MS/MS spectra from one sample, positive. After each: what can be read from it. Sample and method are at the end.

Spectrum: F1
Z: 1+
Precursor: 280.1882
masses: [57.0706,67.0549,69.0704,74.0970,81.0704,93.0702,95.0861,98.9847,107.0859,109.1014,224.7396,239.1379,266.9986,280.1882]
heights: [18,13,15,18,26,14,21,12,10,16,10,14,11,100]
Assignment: C14H27NNaO3+; most likely C14H27NO3 as [M+Na]+. No structure assigned. Class: Fatty Acyls. Another ion of the same compound would help confirm this. It comes off at 371 s.
Peak assignments: 280.1882 precursor | 109.1014 C8H13+ | 107.0859 C8H11+ | 95.0861 C7H11+ | 93.0702 C7H9+ | 81.0704 C6H9+ | 74.0970 C4H12N+ | 69.0704 C5H9+ | 67.0549 C5H7+ | 57.0706 C4H9+

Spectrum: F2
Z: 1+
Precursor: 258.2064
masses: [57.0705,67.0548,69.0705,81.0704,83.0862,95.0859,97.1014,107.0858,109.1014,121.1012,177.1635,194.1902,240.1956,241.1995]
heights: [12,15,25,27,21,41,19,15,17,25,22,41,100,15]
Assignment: C14H28NO3+; most likely C14H27NO3 as [M+H]+. No structure assigned. Class: Fatty Acyls. It comes off at 371 s.
Peak assignments: 240.1956 C14H26NO2+ loss of H2O | 194.1902 C13H24N+ loss of CH2O2 + H2O | 177.1635 C13H21+ loss of CH7NO3 | 121.1012 C9H13+ | 109.1014 C8H13+ | 107.0858 C8H11+ | 97.1014 C7H13+ | 95.0859 C7H11+ | 83.0862 C6H11+ | 81.0704 C6H9+ | 69.0705 C5H9+ | 67.0548 C5H7+ | 57.0705 C4H9+
Chance of each structure for C14H27NO3 [M+H]+: 14-amino-14-oxotetradecanoic acid, NC(=O)CCCCCCCCCCCCC(=O)O (in silico) 0.12 | 14-amino-7-oxotetradecanoic acid, NCCCCCCCC(=O)CCCCCC(=O)O 0.06 | something else 0.82

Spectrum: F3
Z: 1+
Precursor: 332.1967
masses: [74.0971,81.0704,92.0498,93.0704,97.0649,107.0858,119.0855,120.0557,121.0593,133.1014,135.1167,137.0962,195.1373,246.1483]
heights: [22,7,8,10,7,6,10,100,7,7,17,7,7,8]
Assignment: Tentative composition C18H26N3O3+. It comes off at 366 s.
Peak assignments: 137.0962 C9H13O+ | 135.1167 C10H15+ | 133.1014 C10H13+ | 120.0557 C6H6N3+ | 119.0855 C9H11+ | 107.0858 C8H11+ | 97.0649 C6H9O+ | 93.0704 C7H9+ | 92.0498 C6H6N+ | 81.0704 C6H9+ | 74.0971 C4H12N+

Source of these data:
Source given for the study: environmental samples
Mass spectrometer: Q Exactive HF
Preparation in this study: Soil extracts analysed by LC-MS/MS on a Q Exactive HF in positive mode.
Material: forest soil
Method: positive mode LC-MS/MS, Q Exactive HF
Setting: forest
Dataset: Tuebingen Forest Soil Meta-Metabolome
Keywords: Soil, Meta-Metabolome
